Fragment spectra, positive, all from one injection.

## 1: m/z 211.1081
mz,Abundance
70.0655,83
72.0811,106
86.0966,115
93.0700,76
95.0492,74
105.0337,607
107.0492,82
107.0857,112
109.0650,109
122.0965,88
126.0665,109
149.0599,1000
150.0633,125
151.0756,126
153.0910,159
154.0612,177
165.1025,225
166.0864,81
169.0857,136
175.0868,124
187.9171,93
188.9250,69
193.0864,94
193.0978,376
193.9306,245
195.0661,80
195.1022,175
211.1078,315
Ion formula C10H15N2O3+; adduct and structure open. Retention 88 s.
Annotated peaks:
  211.1078 = C10H15N2O3+ (precursor)
  193.0978 = C10H13N2O2+ (H2O lost)
  175.0868 = C10H11N2O+ (2 H2O lost)
  169.0857 = C9H13O3+ (CH2N2 lost)
  166.0864 = C9H12NO2+ (CH3NO lost)
  165.1025 = C9H13N2O+ (CH2O2 lost)
  153.0910 = C9H13O2+ (CH2N2O lost)
  151.0756 = C9H11O2+ (CH4N2O lost)
  149.0599 = C9H9O2+ (CH6N2O lost)
  122.0965 = C8H12N+ (C2H3NO3 lost)
  109.0650 = C7H9O+
  107.0857 = C8H11+
  107.0492 = C7H7O+
  105.0337 = C7H5O+
  95.0492 = C6H7O+
  93.0700 = C7H9+
  86.0966 = C5H12N+
  72.0811 = C4H10N+
  70.0655 = C4H8N+
Candidates, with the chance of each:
  8% 2-amino-4-oxo-4-phenylbutanoic acid, NC(CC(=O)c1ccccc1)C(=O)O as [M+NH4]+
  7% Pelopurin A, O=C1C2CCCN2C(=O)C2(O)CCCN12 as [M+H]+
  85% something else

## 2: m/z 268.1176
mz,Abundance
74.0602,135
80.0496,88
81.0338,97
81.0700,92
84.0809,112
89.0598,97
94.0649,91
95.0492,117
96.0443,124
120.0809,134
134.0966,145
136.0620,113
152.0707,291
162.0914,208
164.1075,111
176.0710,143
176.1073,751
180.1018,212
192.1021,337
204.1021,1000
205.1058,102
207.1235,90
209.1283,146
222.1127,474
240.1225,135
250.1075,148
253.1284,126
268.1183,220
Ion formula C13H18NO5+; adduct and structure open. Retention 70 s.
Annotated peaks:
  268.1183 = C13H18NO5+ (precursor)
  250.1075 = C13H16NO4+ (H2O lost)
  240.1225 = C12H18NO4+ (CO lost)
  222.1127 = C12H16NO3+ (CH2O2 lost)
  204.1021 = C12H14NO2+ (CH2O2 + H2O lost)
  192.1021 = C11H14NO2+ (C2H4O3 lost)
  180.1018 = C10H14NO2+ (C3H4O3 lost)
  176.1073 = C11H14NO+ (C2H4O4 lost)
  176.0710 = C10H10NO2+ (C3H8O3 lost)
  164.1075 = C10H14NO+
  162.0914 = C10H12NO+
  152.0707 = C8H10NO2+
  134.0966 = C9H12N+
  120.0809 = C8H10N+
  96.0443 = C5H6NO+
  95.0492 = C6H7O+
  94.0649 = C6H8N+
  89.0598 = C4H9O2+
  84.0809 = C5H10N+
  81.0700 = C6H9+
  81.0338 = C5H5O+
  80.0496 = C5H6N+
  74.0602 = C3H8NO+

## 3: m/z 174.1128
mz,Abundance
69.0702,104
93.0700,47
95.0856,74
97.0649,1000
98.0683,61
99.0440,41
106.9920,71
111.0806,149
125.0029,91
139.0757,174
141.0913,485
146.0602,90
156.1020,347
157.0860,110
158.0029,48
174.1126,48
Ion formula C8H16NO3+; adduct and structure open. Retention 75 s.
Annotated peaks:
  174.1126 = C8H16NO3+ (precursor)
  157.0860 = C8H13O3+ (NH3 lost)
  156.1020 = C8H14NO2+ (H2O lost)
  139.0757 = C8H11O2+ (H2O + NH3 lost)
  111.0806 = C7H11O+ (CH5NO2 lost)
  99.0440 = C5H7O2+ (C3H9NO lost)
  97.0649 = C6H9O+ (C2H7NO2 lost)
  95.0856 = C7H11+ (CH5NO3 lost)
  93.0700 = C7H9+ (CH7NO3 lost)
  69.0702 = C5H9+

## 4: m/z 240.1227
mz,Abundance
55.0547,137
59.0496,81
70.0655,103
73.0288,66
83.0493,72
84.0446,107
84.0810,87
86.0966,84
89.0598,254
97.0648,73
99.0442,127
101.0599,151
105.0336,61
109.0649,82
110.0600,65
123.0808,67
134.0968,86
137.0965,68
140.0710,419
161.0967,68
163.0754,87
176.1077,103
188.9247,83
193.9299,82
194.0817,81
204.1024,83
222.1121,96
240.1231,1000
Tentative composition C12H18NO4+. Retention 72 s.
Annotated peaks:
  240.1231 = C12H18NO4+ (precursor)
  222.1121 = C12H16NO3+ (H2O lost)
  204.1024 = C12H14NO2+ (2 H2O lost)
  194.0817 = C10H12NO3+ (C2H6O lost)
  176.1077 = C11H14NO+ (CH2O2 + H2O lost)
  163.0754 = C10H11O2+ (C2H7NO2 lost)
  161.0967 = C11H13O+ (CH5NO3 lost)
  140.0710 = C7H10NO2+
  137.0965 = C9H13O+
  134.0968 = C9H12N+
  123.0808 = C8H11O+
  110.0600 = C6H8NO+
  109.0649 = C7H9O+
  105.0336 = C7H5O+
  101.0599 = C5H9O2+
  99.0442 = C5H7O2+
  97.0648 = C6H9O+
  89.0598 = C4H9O2+
  86.0966 = C5H12N+
  84.0810 = C5H10N+
  84.0446 = C4H6NO+
  83.0493 = C5H7O+
  73.0288 = C3H5O2+
  70.0655 = C4H8N+
  59.0496 = C3H7O+
  55.0547 = C4H7+

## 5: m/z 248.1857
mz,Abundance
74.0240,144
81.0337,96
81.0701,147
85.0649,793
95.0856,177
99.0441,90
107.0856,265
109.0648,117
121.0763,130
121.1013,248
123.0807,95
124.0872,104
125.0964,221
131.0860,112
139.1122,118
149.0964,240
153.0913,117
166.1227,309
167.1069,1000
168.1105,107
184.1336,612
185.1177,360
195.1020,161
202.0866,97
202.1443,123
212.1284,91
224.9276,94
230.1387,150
Ion formula C12H26NO4+; adduct and structure open. Retention 87 s.
Annotated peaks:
  202.1443 = C10H20NO3+ (C2H6O lost)
  185.1177 = C10H17O3+ (C2H9NO lost)
  184.1336 = C10H18NO2+ (C2H8O2 lost)
  167.1069 = C10H15O2+ (C2H11NO2 lost)
  166.1227 = C10H16NO+ (C2H10O3 lost)
  153.0913 = C9H13O2+ (C3H13NO2 lost)
  149.0964 = C10H13O+ (C2H13NO3 lost)
  139.1122 = C9H15O+
  131.0860 = C10H11+
  125.0964 = C8H13O+
  123.0807 = C8H11O+
  121.1013 = C9H13+
  109.0648 = C7H9O+
  107.0856 = C8H11+
  99.0441 = C5H7O2+
  95.0856 = C7H11+
  85.0649 = C5H9O+
  81.0701 = C6H9+
  81.0337 = C5H5O+

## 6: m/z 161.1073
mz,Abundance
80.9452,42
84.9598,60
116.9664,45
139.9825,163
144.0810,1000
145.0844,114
Ion C10H13N2+, likely [M+H]+ of C10H12N2; structure open. Likely class: Indoles and derivatives. Retention 83 s.
Annotated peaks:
  144.0810 = C10H10N+ (NH3 lost)
Candidates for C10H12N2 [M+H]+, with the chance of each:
  38% Tryptamine, NCCc1c[nH]c2ccccc12
  3% 1-(1H-indol-3-yl)ethanamine, CC(N)c1c[nH]c2ccccc12
  59% something else

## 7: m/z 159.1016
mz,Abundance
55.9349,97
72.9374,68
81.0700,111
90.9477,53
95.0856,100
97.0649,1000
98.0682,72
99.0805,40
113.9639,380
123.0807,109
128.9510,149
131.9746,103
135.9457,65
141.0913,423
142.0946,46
Ion C8H15O3+, likely [M+H]+ of C8H14O3; structure open. Retention 77 s.
Annotated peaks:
  141.0913 = C8H13O2+ (H2O lost)
  123.0807 = C8H11O+ (2 H2O lost)
  99.0805 = C6H11O+ (C2H4O2 lost)
  97.0649 = C6H9O+ (C2H6O2 lost)
  95.0856 = C7H11+ (CH2O2 + H2O lost)
  81.0700 = C6H9+ (C2H6O3 lost)

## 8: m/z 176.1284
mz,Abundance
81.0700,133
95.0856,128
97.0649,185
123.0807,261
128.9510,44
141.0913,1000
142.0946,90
Ion C8H18NO3+, likely [M+NH4]+ of C8H14O3; structure open. Retention 86 s.
Annotated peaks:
  141.0913 = C8H13O2+ (H2O + NH3 lost)
  123.0807 = C8H11O+ (2 H2O + NH3 lost)
  97.0649 = C6H9O+ (C2H9NO2 lost)
  95.0856 = C7H11+ (CH7NO3 lost)
  81.0700 = C6H9+ (C2H9NO3 lost)
Candidates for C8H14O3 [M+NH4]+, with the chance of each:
  5% 5-ethyl-5-[(1R)-1-hydroxyethyl]oxolan-2-one, CCC1(C(C)O)CCC(=O)O1
  5% 4-ethyl-5-oxohexanoic acid, CCC(CCC(=O)O)C(C)=O
  4% 6-(1-hydroxyethyl)-5-methyloxan-2-one, CC(O)C1OC(=O)CCC1C
  86% something else

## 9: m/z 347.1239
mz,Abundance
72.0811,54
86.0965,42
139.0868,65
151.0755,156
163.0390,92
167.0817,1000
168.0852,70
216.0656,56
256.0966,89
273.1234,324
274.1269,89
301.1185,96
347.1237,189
Ion C17H19N2O6+, likely [M+H]+ of C17H18N2O6; structure open. Retention 65 s.
Annotated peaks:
  347.1237 = C17H19N2O6+ (precursor)
  301.1185 = C16H17N2O4+ (CH2O2 lost)
  273.1234 = C15H17N2O3+ (C2H2O3 lost)
  256.0966 = C15H14NO3+ (C2H5NO3 lost)
  216.0656 = C12H10NO3+
  167.0817 = C8H11N2O2+
  163.0390 = C9H7O3+
  151.0755 = C9H11O2+
  139.0868 = C7H11N2O+
  86.0965 = C5H12N+
  72.0811 = C4H10N+

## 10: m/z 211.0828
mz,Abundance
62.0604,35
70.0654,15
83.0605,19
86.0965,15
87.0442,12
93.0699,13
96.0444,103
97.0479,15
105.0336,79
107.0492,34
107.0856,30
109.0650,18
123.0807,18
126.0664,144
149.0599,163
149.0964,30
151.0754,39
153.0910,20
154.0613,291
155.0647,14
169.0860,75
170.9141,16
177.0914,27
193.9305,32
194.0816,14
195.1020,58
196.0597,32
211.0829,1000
Ion C8H11N4O3+, likely [M+H]+ of C8H10N4O3; structure open. Retention 81 s.
Annotated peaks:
  211.0829 = C8H11N4O3+ (precursor)
  196.0597 = C7H8N4O3+•
  154.0613 = C6H8N3O2+ (C2H3NO lost)
  126.0664 = C5H8N3O+ (C3H3NO2 lost)
  96.0444 = C5H6NO+
  87.0442 = C4H7O2+
  83.0605 = C4H7N2+
  70.0654 = C4H8N+
  62.0604 = C2H8NO+
Candidates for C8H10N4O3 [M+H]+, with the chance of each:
  41% 1,3,7-trimethyluric acid, Cn1c(=O)c2c(nc(O)n2C)n(C)c1=O
  12% 1,7,9-trimethyl-3H-purine-2,6,8-trione, Cn1c(=O)[nH]c2c(c1=O)n(C)c(=O)n2C
  10% 1,3,9-trimethyluric acid, Cn1c(=O)c2[nH]c(=O)n(C)c2n(C)c1=O
  37% something else

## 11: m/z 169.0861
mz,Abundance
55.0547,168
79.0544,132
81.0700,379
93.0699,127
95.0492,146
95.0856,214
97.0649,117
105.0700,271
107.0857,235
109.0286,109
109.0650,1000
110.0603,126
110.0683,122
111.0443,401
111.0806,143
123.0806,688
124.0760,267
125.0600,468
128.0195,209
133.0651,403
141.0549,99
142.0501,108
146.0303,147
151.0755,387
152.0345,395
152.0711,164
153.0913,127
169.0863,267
Ion formula C9H13O3+; adduct and structure open. Retention 81 s.
Annotated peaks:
  169.0863 = C9H13O3+ (precursor)
  151.0755 = C9H11O2+ (H2O lost)
  141.0549 = C7H9O3+ (C2H4 lost)
  133.0651 = C9H9O+ (2 H2O lost)
  125.0600 = C7H9O2+ (C2H4O lost)
  123.0806 = C8H11O+ (CH2O2 lost)
  111.0806 = C7H11O+ (C2H2O2 lost)
  111.0443 = C6H7O2+ (C3H6O lost)
  109.0650 = C7H9O+ (C2H4O2 lost)
  109.0286 = C6H5O2+ (C3H8O lost)
  107.0857 = C8H11+ (CH2O3 lost)
  105.0700 = C8H9+ (CH2O2 + H2O lost)
  97.0649 = C6H9O+ (C3H4O2 lost)
  95.0856 = C7H11+ (C2H2O3 lost)
  95.0492 = C6H7O+ (C3H6O2 lost)
  93.0699 = C7H9+ (C2H4O3 lost)
  81.0700 = C6H9+ (C3H4O3 lost)
  79.0544 = C6H7+ (C3H6O3 lost)
  55.0547 = C4H7+

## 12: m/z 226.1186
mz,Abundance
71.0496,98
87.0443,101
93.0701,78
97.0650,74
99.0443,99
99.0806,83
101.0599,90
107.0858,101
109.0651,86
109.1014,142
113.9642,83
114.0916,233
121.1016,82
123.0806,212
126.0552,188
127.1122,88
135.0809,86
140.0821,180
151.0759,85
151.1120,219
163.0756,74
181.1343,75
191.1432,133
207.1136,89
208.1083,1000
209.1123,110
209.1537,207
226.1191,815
Ion C10H16N3O3+, likely [M+H]+ of C10H15N3O3; structure open. Retention 67 s.
Annotated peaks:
  226.1191 = C10H16N3O3+ (precursor)
  208.1083 = C10H14N3O2+ (H2O lost)
  151.0759 = C9H11O2+ (CH5N3O lost)
  140.0821 = C6H10N3O+ (C4H6O2 lost)
  135.0809 = C9H11O+ (CH5N3O2 lost)
  127.1122 = C8H15O+ (C2HN3O2 lost)
  126.0552 = C6H8NO2+
  123.0806 = C8H11O+
  121.1016 = C9H13+
  114.0916 = C6H12NO+
  109.1014 = C8H13+
  109.0651 = C7H9O+
  107.0858 = C8H11+
  101.0599 = C5H9O2+
  99.0806 = C6H11O+
  99.0443 = C5H7O2+
  97.0650 = C6H9O+
  93.0701 = C7H9+
  87.0443 = C4H7O2+
  71.0496 = C4H7O+

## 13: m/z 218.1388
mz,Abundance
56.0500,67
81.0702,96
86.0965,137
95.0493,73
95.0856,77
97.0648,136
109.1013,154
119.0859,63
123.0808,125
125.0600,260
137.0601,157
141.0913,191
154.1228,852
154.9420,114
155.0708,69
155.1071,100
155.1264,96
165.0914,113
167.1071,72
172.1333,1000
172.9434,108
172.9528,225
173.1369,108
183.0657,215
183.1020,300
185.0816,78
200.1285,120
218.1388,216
Ion formula C10H20NO4+; adduct and structure open. Likely class: Carboxylic acids and derivatives. Retention 71 s.
Annotated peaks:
  218.1388 = C10H20NO4+ (precursor)
  200.1285 = C10H18NO3+ (H2O lost)
  183.1020 = C10H15O3+ (H2O + NH3 lost)
  172.1333 = C9H18NO2+ (CH2O2 lost)
  165.0914 = C10H13O2+ (2 H2O + NH3 lost)
  155.1071 = C9H15O2+ (CH5NO2 lost)
  155.0708 = C8H11O3+ (C2H9NO lost)
  154.1228 = C9H16NO+ (CH2O2 + H2O lost)
  141.0913 = C8H13O2+ (C2H7NO2 lost)
  137.0601 = C8H9O2+ (C2H11NO2 lost)
  125.0600 = C7H9O2+ (C3H11NO2 lost)
  123.0808 = C8H11O+ (C2H9NO3 lost)
  119.0859 = C9H11+ (CH9NO4 lost)
  109.1013 = C8H13+
  97.0648 = C6H9O+
  95.0856 = C7H11+
  95.0493 = C6H7O+
  86.0965 = C5H12N+
  81.0702 = C6H9+
  56.0500 = C3H6N+

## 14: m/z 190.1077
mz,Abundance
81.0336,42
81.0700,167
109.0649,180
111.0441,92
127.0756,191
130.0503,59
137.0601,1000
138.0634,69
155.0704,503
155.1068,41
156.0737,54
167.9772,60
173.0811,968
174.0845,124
Ion formula C8H16NO4+; adduct and structure open. Retention 81 s.
Annotated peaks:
  173.0811 = C8H13O4+ (NH3 lost)
  155.0704 = C8H11O3+ (H2O + NH3 lost)
  137.0601 = C8H9O2+ (2 H2O + NH3 lost)
  127.0756 = C7H11O2+ (CH5NO2 lost)
  111.0441 = C6H7O2+ (C2H9NO2 lost)
  109.0649 = C7H9O+ (CH7NO3 lost)
  81.0700 = C6H9+
  81.0336 = C5H5O+

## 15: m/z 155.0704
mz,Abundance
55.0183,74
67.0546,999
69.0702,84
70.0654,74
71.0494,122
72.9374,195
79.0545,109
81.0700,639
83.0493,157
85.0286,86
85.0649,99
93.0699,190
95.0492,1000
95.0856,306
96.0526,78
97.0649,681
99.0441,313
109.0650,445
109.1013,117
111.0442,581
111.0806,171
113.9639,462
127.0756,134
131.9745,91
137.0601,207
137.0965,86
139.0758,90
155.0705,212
Ion formula C8H11O3+; adduct and structure open. Retention 82 s.
Annotated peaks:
  155.0705 = C8H11O3+ (precursor)
  137.0601 = C8H9O2+ (H2O lost)
  127.0756 = C7H11O2+ (CO lost)
  111.0806 = C7H11O+ (CO2 lost)
  111.0442 = C6H7O2+ (C2H4O lost)
  109.0650 = C7H9O+ (CH2O2 lost)
  99.0441 = C5H7O2+ (C3H4O lost)
  97.0649 = C6H9O+ (C2H2O2 lost)
  95.0492 = C6H7O+ (C2H4O2 lost)
  93.0699 = C7H9+ (CH2O3 lost)
  85.0649 = C5H9O+ (C3H2O2 lost)
  85.0286 = C4H5O2+ (C4H6O lost)
  83.0493 = C5H7O+ (C3H4O2 lost)
  81.0700 = C6H9+ (C2H2O3 lost)
  79.0545 = C6H7+ (C2H4O3 lost)
  71.0494 = C4H7O+ (C4H4O2 lost)
  69.0702 = C5H9+ (C3H2O3 lost)
  67.0546 = C5H7+ (C3H4O3 lost)
  55.0183 = C3H3O+

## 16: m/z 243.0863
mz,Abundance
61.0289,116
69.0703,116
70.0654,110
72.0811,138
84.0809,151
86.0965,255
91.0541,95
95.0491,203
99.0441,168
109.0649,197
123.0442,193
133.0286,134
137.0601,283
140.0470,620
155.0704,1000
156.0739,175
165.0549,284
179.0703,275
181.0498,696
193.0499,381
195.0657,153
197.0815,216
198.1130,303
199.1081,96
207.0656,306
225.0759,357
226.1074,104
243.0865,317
Best formula C11H14O6 as [M+H]+; not identified further. Retention 74 s.
Annotated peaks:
  243.0865 = C11H15O6+ (precursor)
  225.0759 = C11H13O5+ (H2O lost)
  207.0656 = C11H11O4+ (2 H2O lost)
  197.0815 = C10H13O4+ (CH2O2 lost)
  195.0657 = C10H11O4+ (CH4O2 lost)
  193.0499 = C10H9O4+ (CH6O2 lost)
  181.0498 = C9H9O4+ (C2H6O2 lost)
  179.0703 = C10H11O3+ (CH2O2 + H2O lost)
  165.0549 = C9H9O3+ (C2H6O3 lost)
  155.0704 = C8H11O3+ (C3H4O3 lost)
  140.0470 = C7H8O3+•
  137.0601 = C8H9O2+
  133.0286 = C8H5O2+
  123.0442 = C7H7O2+
  109.0649 = C7H9O+
  99.0441 = C5H7O2+
  95.0491 = C6H7O+
  91.0541 = C7H7+
  69.0703 = C5H9+
  61.0289 = C2H5O2+

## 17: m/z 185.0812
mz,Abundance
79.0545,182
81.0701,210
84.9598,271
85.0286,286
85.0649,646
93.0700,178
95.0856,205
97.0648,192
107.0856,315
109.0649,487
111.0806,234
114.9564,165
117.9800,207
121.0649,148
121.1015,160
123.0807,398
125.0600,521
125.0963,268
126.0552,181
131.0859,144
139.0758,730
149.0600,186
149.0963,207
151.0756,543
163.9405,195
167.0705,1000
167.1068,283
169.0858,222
Ion C9H13O4+, likely [M+H]+ of C9H12O4; structure open. Retention 68 s.
Annotated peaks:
  167.0705 = C9H11O3+ (H2O lost)
  149.0600 = C9H9O2+ (2 H2O lost)
  139.0758 = C8H11O2+ (CH2O2 lost)
  125.0600 = C7H9O2+ (C2H4O2 lost)
  123.0807 = C8H11O+ (CH2O3 lost)
  121.0649 = C8H9O+ (CH2O2 + H2O lost)
  111.0806 = C7H11O+ (C2H2O3 lost)
  109.0649 = C7H9O+ (C2H4O3 lost)
  107.0856 = C8H11+ (CH2O4 lost)
  97.0648 = C6H9O+ (C3H4O3 lost)
  95.0856 = C7H11+ (C2H2O4 lost)
  93.0700 = C7H9+ (C2H4O4 lost)
  85.0649 = C5H9O+
  85.0286 = C4H5O2+
  81.0701 = C6H9+
  79.0545 = C6H7+

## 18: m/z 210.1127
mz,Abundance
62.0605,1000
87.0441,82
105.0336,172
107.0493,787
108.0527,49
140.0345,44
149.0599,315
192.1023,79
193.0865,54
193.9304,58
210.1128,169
Ion formula C11H16NO3+; adduct and structure open. Retention 72 s.
Annotated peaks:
  210.1128 = C11H16NO3+ (precursor)
  193.0865 = C11H13O3+ (NH3 lost)
  192.1023 = C11H14NO2+ (H2O lost)
  149.0599 = C9H9O2+ (C2H7NO lost)
  140.0345 = C6H6NO3+ (C5H10 lost)
  107.0493 = C7H7O+
  105.0336 = C7H5O+
  87.0441 = C4H7O2+
  62.0605 = C2H8NO+
Candidates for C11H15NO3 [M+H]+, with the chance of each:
  6% NCCOC(=O)CCc1ccccc1O
  5% N-(2-hydroxyethyl)-3-(4-hydroxyphenyl)propanamide, O=C(CCc1ccc(O)cc1)NCCO
  4% N-(2-hydroxyethyl)-3-(2-hydroxyphenyl)propanamide, O=C(CCc1ccccc1O)NCCO
  85% something else

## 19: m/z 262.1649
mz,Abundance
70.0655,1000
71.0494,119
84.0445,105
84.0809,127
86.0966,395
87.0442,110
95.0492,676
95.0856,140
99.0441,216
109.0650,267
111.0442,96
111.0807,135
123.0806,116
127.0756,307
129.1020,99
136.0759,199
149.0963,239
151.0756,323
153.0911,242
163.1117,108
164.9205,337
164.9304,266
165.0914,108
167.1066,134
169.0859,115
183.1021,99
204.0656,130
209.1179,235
Ion formula C12H24NO5+; adduct and structure open. Retention 86 s.
Annotated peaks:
  209.1179 = C12H17O3+ (2 H2O + NH3 lost)
  183.1021 = C10H15O3+ (C2H9NO2 lost)
  169.0859 = C9H13O3+ (C3H11NO2 lost)
  167.1066 = C10H15O2+ (C2H9NO3 lost)
  165.0914 = C10H13O2+ (C2H11NO3 lost)
  163.1117 = C11H15O+ (CH9NO4 lost)
  153.0911 = C9H13O2+
  151.0756 = C9H11O2+
  149.0963 = C10H13O+
  127.0756 = C7H11O2+
  123.0806 = C8H11O+
  111.0807 = C7H11O+
  111.0442 = C6H7O2+
  109.0650 = C7H9O+
  99.0441 = C5H7O2+
  95.0856 = C7H11+
  95.0492 = C6H7O+
  87.0442 = C4H7O2+
  71.0494 = C4H7O+

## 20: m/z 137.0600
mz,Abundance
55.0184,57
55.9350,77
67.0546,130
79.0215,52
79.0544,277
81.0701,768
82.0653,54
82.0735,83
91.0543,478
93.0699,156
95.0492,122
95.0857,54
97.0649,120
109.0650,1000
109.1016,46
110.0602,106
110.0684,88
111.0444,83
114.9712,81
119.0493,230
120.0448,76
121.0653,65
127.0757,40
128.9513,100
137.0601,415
Ion formula C8H9O2+; adduct and structure open. May be an in-source fragment of scan 14. Retention 83 s.
Annotated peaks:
  137.0601 = C8H9O2+ (precursor)
  119.0493 = C8H7O+ (H2O lost)
  111.0444 = C6H7O2+ (C2H2 lost)
  109.0650 = C7H9O+ (CO lost)
  95.0492 = C6H7O+ (C2H2O lost)
  93.0699 = C7H9+ (CO2 lost)
  91.0543 = C7H7+ (CH2O2 lost)
  81.0701 = C6H9+ (C2O2 lost)
  79.0544 = C6H7+ (C2H2O2 lost)
  67.0546 = C5H7+ (C3H2O2 lost)
  55.0184 = C3H3O+ (C5H6O lost)

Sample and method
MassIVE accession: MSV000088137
